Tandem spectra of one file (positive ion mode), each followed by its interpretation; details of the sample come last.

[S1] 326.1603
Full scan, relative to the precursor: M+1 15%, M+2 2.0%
105.071:5[C8H9+] 112.040:16[C5H6NO2+] 114.055:23[C5H8NO2+] 133.102:5[C10H13+] 158.046:100[C6H8NO4+] 159.050:3 176.056:23[C6H10NO5+] 194.066:4 308.148:4[C16H22NO5+ (loss of H2O)] 326.159:13[C16H24NO6+ (precursor)]
Assignment: Formula C16H23NO6 ([M+H]+), rings plus double bonds: 6. No structure assigned. Eluted at 147 s. Collision energy 15.

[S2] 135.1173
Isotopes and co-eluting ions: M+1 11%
105.071:80[C8H9+ (loss of C2H6)] 107.085:100[C8H11+ (loss of C2H4)] 122.035:44 123.047:56
Assignment: Ion formula C10H15+; adduct and structure open. Eluted at 266 s. Collision energy 15.

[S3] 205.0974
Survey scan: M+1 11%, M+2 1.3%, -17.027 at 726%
115.055:48[C9H7+ (loss of C2H6N2O2)] 117.059:20 118.065:100[C8H8N+ (loss of C3H5NO2)] 130.066:19[C9H8N+ (loss of C2H5NO2)] 132.081:14[C9H10N+ (loss of C2H3NO2)] 142.066:19[C10H8N+ (loss of CH5NO2)] 143.073:41 144.081:24[C10H10N+ (loss of CH3NO2)] 146.060:44[C9H8NO+ (loss of C2H5NO)] 147.045:15
Assignment: C11H12N2O2, [M+H]+: Tryptophan or an isomer (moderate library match). c1ccc2[nH]cc(CC(N)C(=O)O)c2c1. Class: Indoles and derivatives. Eluted at 120 s. Collision energy 15.

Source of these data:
Instrument: Waters SYNAPT G2-S
